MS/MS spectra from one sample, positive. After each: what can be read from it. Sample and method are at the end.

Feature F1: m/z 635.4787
m/z 203.1065, intensità 10.6 C13H15O2+; m/z 259.1690, intensità 100.0 C17H23O2+; m/z 321.2531, intensità 12.0 C19H33N2O2+; m/z 377.3158, intensità 15.1 C23H41N2O2+
Result: Likely formula C40H62N2O4 ([M+H]+, ion C40H63N2O4+). Class: Benzene and substituted derivatives. It comes off at 13.2 min.
Structure candidates for C40H62N2O4 [M+H]+, most likely first: CC(C)(C)c1cc(C=CC(=O)NCCCCCCNC(=O)CCc2cc(C(C)(C)C)c(O)c(C(C)(C)C)c2)cc(C(C)(C)C)c1O, p=0.48 | CC(C(=O)NCCCCCCNC(=O)C=Cc1cc(C(C)(C)C)c(O)c(C(C)(C)C)c1)c1cc(C(C)(C)C)c(O)c(C(C)(C)C)c1 (in silico), p=0.04 | something else, p=0.48

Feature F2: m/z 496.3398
m/z 86.0960, intensità 14.6 C5H12N+; m/z 89.0593, intensità 5.2; m/z 104.1066, intensità 63.0 C5H14NO+; m/z 124.9993, intensità 5.1 C2H6O4P+; m/z 133.0856, intensità 2.2; m/z 184.0732, intensità 100.0 C5H15NO4P+; m/z 313.2745, intensità 3.1
Result: LPC 16:0, C24H50NO7P, [M+H]+; lysophosphatidylcholine by its class-specific fragments. The spectrum gives chain length, not branching or attachment site. It comes off at 12.4 min.

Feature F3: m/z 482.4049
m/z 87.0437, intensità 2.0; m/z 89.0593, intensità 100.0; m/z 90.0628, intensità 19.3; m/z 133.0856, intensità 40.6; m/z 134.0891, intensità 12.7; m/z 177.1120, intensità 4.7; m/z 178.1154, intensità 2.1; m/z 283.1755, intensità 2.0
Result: Likely formula C25H52O7 ([M+NH4]+, ion C25H56NO7+). It comes off at 14.4 min.
Structure candidates for C25H52O7 [M+NH4]+, most likely first: CCCCCCCCCCCCCOCCOCCOCCOCCOCCOCCO, p=0.28 | something else, p=0.72

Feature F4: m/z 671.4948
m/z 87.0437, intensità 13.1 C4H7O2+; m/z 89.0594, intensità 100.0 C4H9O2+; m/z 133.0858, intensità 40.2 C6H13O3+; m/z 164.1181, intensità 3.2; m/z 177.1127, intensità 3.9; m/z 195.9970, intensità 3.2; m/z 384.7412, intensità 13.7; m/z 408.3081, intensità 3.1; m/z 514.2598, intensità 6.3; m/z 565.6786, intensità 3.2; m/z 596.9520, intensità 3.5
Result: Likely formula C34H70O12 ([M+H]+, ion C34H71O12+). Class: Organooxygen compounds. It comes off at 13.5 min.
Structure candidates for C34H70O12 [M+H]+, most likely first: CCCCCCCCCCCCOCCOCCOCCOCCOCCOCCOCCOCCOCCOCCOCCO, p=0.46 | something else, p=0.54

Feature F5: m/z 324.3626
m/z 69.0694, intensità 10.6 C5H9+; m/z 72.0803, intensità 5.9 C4H10N+; m/z 74.0960, intensità 44.2 C4H12N+; m/z 83.0851, intensità 4.3 C6H11+; m/z 107.0851, intensità 3.8; m/z 265.1566, intensità 3.5; m/z 287.1596, intensità 3.8; m/z 324.3623, intensità 100.0 C22H46N+ (precursor)
Result: Composition C22H46N+; not identified further. Class: Organonitrogen compounds. It comes off at 12.4 min.

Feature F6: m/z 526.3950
m/z 79.1074, intensità 2.1; m/z 87.0437, intensità 30.5 C4H7O2+; m/z 89.0593, intensità 100.0 C4H9O2+; m/z 103.0386, intensità 71.0 C4H7O3+; m/z 103.0751, intensità 4.7 C5H11O2+; m/z 131.0701, intensità 9.6 C6H11O3+; m/z 131.8232, intensità 2.1; m/z 133.0856, intensità 57.9 C6H13O3+; m/z 147.0646, intensità 4.3 C6H11O4+; m/z 163.0956, intensità 2.4; m/z 175.0965, intensità 5.3 C8H15O4+; m/z 177.1120, intensità 6.4 C8H17O4+; m/z 287.8523, intensità 2.0; m/z 298.0426, intensità 2.2
Result: Likely formula C26H52O9 ([M+NH4]+, ion C26H56NO9+). Class: Carboxylic acids and derivatives. It comes off at 13.5 min.
Structure candidates for C26H52O9 [M+NH4]+, most likely first: CCCCCCCCCCCCOC(=O)COCCOCCOCCOCCOCCOCCO (in silico), p=0.12 | something else, p=0.88

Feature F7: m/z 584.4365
m/z 87.0436, intensità 35.4 C4H7O2+; m/z 89.0593, intensità 100.0 C4H9O2+; m/z 103.0385, intensità 99.9 C4H7O3+; m/z 103.0749, intensità 5.2 C5H11O2+; m/z 131.0699, intensità 12.0 C6H11O3+; m/z 133.0856, intensità 51.9 C6H13O3+; m/z 147.0653, intensità 6.0 C6H11O4+; m/z 175.0963, intensità 4.3 C8H15O4+; m/z 177.1119, intensità 9.4 C8H17O4+; m/z 197.1896, intensità 3.0
Result: Likely formula C29H58O10 ([M+NH4]+, ion C29H62NO10+). Class: Carboxylic acids and derivatives. It comes off at 14.2 min.
Structure candidates for C29H58O10 [M+NH4]+, most likely first: CCCCCCCCCCCCCOCCOCCOCCOCCOCCOCCOCCOCC(=O)O, p=0.24 | something else, p=0.76

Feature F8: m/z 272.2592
m/z 57.0696, intensità 100.0 C4H9+; m/z 58.0650, intensità 2.2; m/z 62.0597, intensità 82.9 C2H8NO+; m/z 71.0851, intensità 32.9 C5H11+; m/z 72.0440, intensità 88.8 C3H6NO+; m/z 84.9595, intensità 2.2; m/z 85.1007, intensità 12.3 C6H13+; m/z 90.0545, intensità 15.2 C3H8NO2+; m/z 244.2632, intensità 10.8 C15H34NO+ loss of CO; m/z 254.2468, intensità 3.6
Result: N-acylethanolamine; NAE 14:0; C16H33NO2; [M+H]+. It comes off at 12.8 min.

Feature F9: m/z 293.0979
m/z 57.0696, intensità 3.7; m/z 113.0393, intensità 3.8; m/z 123.0236, intensità 100.0 C7H4FO+; m/z 141.0698, intensità 2.0; m/z 149.0229, intensità 25.4; m/z 197.0592, intensità 11.4 C13H9O2+ loss of C6H5F
Result: Likely formula C19H13FO2 ([M+H]+, ion C19H14FO2+). Class: Benzene and substituted derivatives. It comes off at 12.5 min.
Structure candidates for C19H13FO2 [M+H]+, most likely first: (2-fluorophenyl)-(4-phenoxyphenyl)methanone, O=C(c1ccc(Oc2ccccc2)cc1)c1ccccc1F, p=0.13 | (4-fluorophenyl)-(4-phenoxyphenyl)methanone, O=C(c1ccc(F)cc1)c1ccc(Oc2ccccc2)cc1, p=0.05 | something else, p=0.82

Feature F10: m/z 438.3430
m/z 87.0442, intensità 29.1 C4H7O2+; m/z 89.0598, intensità 100.0 C4H9O2+; m/z 103.0392, intensità 48.7 C4H7O3+; m/z 103.0755, intensità 6.0 C5H11O2+; m/z 121.0864, intensità 9.3 C5H13O3+; m/z 131.0707, intensità 16.7 C6H11O3+; m/z 133.0864, intensità 44.9 C6H13O3+; m/z 147.0650, intensità 3.4; m/z 151.0970, intensità 2.6; m/z 183.1752, intensità 2.2; m/z 207.1244, intensità 7.1; m/z 239.1505, intensità 3.0
Result: Likely formula C22H44O7 ([M+NH4]+, ion C22H48NO7+). Class: Carboxylic acids and derivatives. It comes off at 13.5 min.
Structure candidates for C22H44O7 [M+NH4]+, most likely first: CCCCCCCCCCCCOC(=O)COCCOCCOCCOCCO (in silico), p=0.12 | 3,6,9,12,15-Pentaoxaheptacosanoicacid, CCCCCCCCCCCCOCCOCCOCCOCCOCC(=O)O, p=0.05 | something else, p=0.83

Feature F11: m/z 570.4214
m/z 85.0599, intensità 2.5; m/z 87.0437, intensità 29.2 C4H7O2+; m/z 89.0593, intensità 100.0 C4H9O2+; m/z 103.0385, intensità 68.3 C4H7O3+; m/z 103.0753, intensità 3.1; m/z 131.0697, intensità 5.8 C6H11O3+; m/z 132.8953, intensità 2.6; m/z 133.0856, intensità 62.7 C6H13O3+; m/z 147.0644, intensità 5.1 C6H11O4+; m/z 175.0956, intensità 3.1; m/z 177.1118, intensità 7.4 C8H17O4+; m/z 227.1982, intensità 2.5; m/z 550.6124, intensità 3.1
Result: Likely formula C28H56O10 ([M+NH4]+, ion C28H60NO10+). Class: Carboxylic acids and derivatives. It comes off at 13.4 min.
Structure candidates for C28H56O10 [M+NH4]+, most likely first: CCCCCCCCCCCCOC(=O)COCCOCCOCCOCCOCCOCCOCCO (in silico), p=0.12 | CCCCCCCCCCCCOCCOCCOCCOCCOCCOCCOCCOCC(=O)O, p=0.05 | something else, p=0.83

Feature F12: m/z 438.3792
m/z 71.0851, intensità 5.0 C5H11+; m/z 75.9647, intensità 3.1; m/z 87.0436, intensità 12.5 C4H7O2+; m/z 89.0593, intensità 100.0; m/z 89.0916, intensità 3.1; m/z 97.9484, intensità 2.7; m/z 103.0385, intensità 20.0 C4H7O3+; m/z 131.0706, intensità 4.3 C6H11O3+; m/z 133.0856, intensità 41.2; m/z 151.0953, intensità 3.6; m/z 177.1119, intensità 3.6; m/z 183.1759, intensità 3.4; m/z 193.8087, intensità 2.6; m/z 239.1485, intensità 6.4 C10H23O6+; m/z 377.4456, intensità 3.1; m/z 402.2713, intensità 2.8; m/z 418.4370, intensità 2.6; m/z 418.7737, intensità 3.1
Result: Likely formula C23H48O6 ([M+NH4]+, ion C23H52NO6+). Class: Organooxygen compounds. It comes off at 13.7 min.
Structure candidates for C23H48O6 [M+NH4]+, most likely first: 2-[2-[2-[2-(2-tridecoxyethoxy)ethoxy]ethoxy]ethoxy]ethanol, CCCCCCCCCCCCCOCCOCCOCCOCCOCCO, p=0.28 | something else, p=0.72

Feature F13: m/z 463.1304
m/z 73.0464, intensità 45.2; m/z 91.0570, intensità 25.2 C4H11S+; m/z 149.0445, intensità 27.7; m/z 151.0238, intensità 9.0; m/z 167.0552, intensità 10.9; m/z 169.0345, intensità 4.2; m/z 209.0116, intensità 8.9; m/z 223.0636, intensità 77.7; m/z 225.0429, intensità 100.0; m/z 227.0221, intensità 30.1; m/z 229.0014, intensità 5.9; m/z 266.9993, intensità 5.0; m/z 268.9785, intensità 10.6; m/z 281.0513, intensità 64.3; m/z 283.0307, intensità 12.1; m/z 285.0098, intensità 25.3; m/z 299.0617, intensità 96.6; m/z 355.0695, intensità 4.7 C19H13F2N2OS+
Result: Level 2: C23H25F3N2O5S | [M+H-2H2O]+ | CC1CN(c2ccc(OC(F)(F)F)cc2)CC(C)N1S(=O)(=O)c1cccc2c1CC(C(=O)O)C2. It comes off at 14.1 min.

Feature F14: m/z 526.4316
m/z 71.0856, intensità 2.9; m/z 87.0443, intensità 11.2 C4H7O2+; m/z 89.0599, intensità 100.0; m/z 103.0392, intensità 17.9 C4H7O3+; m/z 131.0701, intensità 2.9; m/z 133.0864, intensità 53.5; m/z 177.1132, intensità 5.5; m/z 183.1754, intensità 3.1; m/z 283.1765, intensità 2.7
Result: Likely formula C27H56O8 ([M+NH4]+, ion C27H60NO8+). Class: Organooxygen compounds. It comes off at 13.8 min.
Structure candidates for C27H56O8 [M+NH4]+, most likely first: CCCCCCCCCCCCCOCCOCCOCCOCCOCCOCCOCCO, p=0.19 | CCCCCCCCCCCC(C)OCCOCCOCCOCCOCCOCCOCCO (in silico), p=0.10 | something else, p=0.71

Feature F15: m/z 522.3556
m/z 86.0961, intensità 13.6 C5H12N+; m/z 88.9890, intensità 2.8; m/z 104.1066, intensità 74.3 C5H14NO+; m/z 118.9612, intensità 2.4; m/z 124.9991, intensità 6.6 C2H6O4P+; m/z 184.0732, intensità 100.0 C5H15NO4P+
Result: [M+H]+ of LPC 18:1, C26H52NO7P (rule-based lipid annotation). It comes off at 12.7 min.

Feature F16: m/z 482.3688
m/z 87.0436, intensità 28.8 C4H7O2+; m/z 89.0593, intensità 100.0 C4H9O2+; m/z 103.0385, intensità 68.8 C4H7O3+; m/z 103.0748, intensità 5.5 C5H11O2+; m/z 131.0699, intensità 17.3 C6H11O3+; m/z 133.0855, intensità 43.2 C6H13O3+; m/z 147.0648, intensità 4.4 C6H11O4+; m/z 149.1068, intensità 2.5; m/z 163.0964, intensità 3.2; m/z 175.0961, intensità 7.7 C8H15O4+; m/z 177.1118, intensità 7.7 C8H17O4+
Result: Likely formula C24H48O8 ([M+NH4]+, ion C24H52NO8+). It comes off at 13.5 min.

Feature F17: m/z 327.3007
m/z 67.0538, intensità 2.1; m/z 71.0600, intensità 77.7 C3H7N2+; m/z 71.0851, intensità 4.5; m/z 72.0440, intensità 100.0 C3H6NO+; m/z 81.0695, intensità 3.5 C6H9+; m/z 83.0850, intensità 2.6 C6H11+; m/z 85.1007, intensità 2.1 C6H13+; m/z 89.0705, intensità 27.4 C3H9N2O+; m/z 95.0851, intensità 5.5 C7H11+; m/z 116.9712, intensità 2.1; m/z 234.9006, intensità 3.4; m/z 282.2794, intensità 18.7
Result: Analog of Ornithine-C16:0 (CCCCCCCCCCCCCCCC(=O)NC(CCCN)C(=O)O); mass difference -44.0262, -C2H4O. So [M+H]+ of C19H38N2O2. The scaffold is a hypothesis. It comes off at 13.8 min.

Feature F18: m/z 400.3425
m/z 70.0647, intensità 13.2 C4H8N+; m/z 71.0852, intensità 4.9 C5H11+; m/z 73.0279, intensità 81.4 C3H5O2+; m/z 81.0693, intensità 3.6; m/z 88.0752, intensità 14.6 C4H10NO+; m/z 95.0850, intensità 5.8 C7H11+; m/z 116.0702, intensità 100.0 C5H10NO2+; m/z 117.9589, intensità 6.3; m/z 120.9464, intensità 2.7; m/z 134.0807, intensità 32.6 C5H12NO3+; m/z 163.1106, intensità 2.4; m/z 311.2941, intensità 37.9 C20H39O2+ loss of C3H7NO2; m/z 364.0413, intensità 2.9; m/z 382.1938, intensità 3.2
Result: Composition C23H46NO4+; not identified further. Class: Fatty Acyls. It comes off at 12.9 min.

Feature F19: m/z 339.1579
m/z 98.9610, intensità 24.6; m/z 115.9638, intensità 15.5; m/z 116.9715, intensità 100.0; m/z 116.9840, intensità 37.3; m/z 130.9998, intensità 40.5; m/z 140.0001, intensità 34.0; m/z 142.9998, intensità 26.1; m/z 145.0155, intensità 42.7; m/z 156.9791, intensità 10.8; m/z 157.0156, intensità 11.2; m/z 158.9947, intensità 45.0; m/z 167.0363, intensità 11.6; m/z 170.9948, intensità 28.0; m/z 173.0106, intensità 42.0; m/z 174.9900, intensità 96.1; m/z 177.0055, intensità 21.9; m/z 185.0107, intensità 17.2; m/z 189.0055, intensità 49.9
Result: Unassigned. It comes off at 12.9 min.

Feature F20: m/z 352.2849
m/z 60.0440, intensità 7.8 C2H6NO+; m/z 67.0539, intensità 64.2 C5H7+; m/z 69.0699, intensità 8.0 C5H9+; m/z 81.0695, intensità 98.8 C6H9+; m/z 93.0697, intensità 14.5 C7H9+; m/z 95.0851, intensità 82.5 C7H11+; m/z 100.1117, intensità 100.0 C6H14N+; m/z 107.0853, intensità 15.4 C8H11+; m/z 109.1009, intensità 28.7 C8H13+; m/z 121.1007, intensità 11.9 C9H13+; m/z 123.1166, intensità 13.2 C9H15+; m/z 135.1165, intensità 12.4 C10H15+; m/z 137.1324, intensità 10.6 C10H17+; m/z 149.1330, intensità 10.1 C11H17+; m/z 154.1223, intensità 36.3 C9H16NO+; m/z 159.1163, intensità 8.0 C12H15+; m/z 173.1324, intensità 14.3 C13H17+; m/z 186.1485, intensità 17.3 C10H20NO2+
Result: Composition C21H38NO3+; not identified further. It comes off at 12.7 min.

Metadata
Method: Orbitrap ID-X, LC-MS/MS
Run type: blank
Dataset: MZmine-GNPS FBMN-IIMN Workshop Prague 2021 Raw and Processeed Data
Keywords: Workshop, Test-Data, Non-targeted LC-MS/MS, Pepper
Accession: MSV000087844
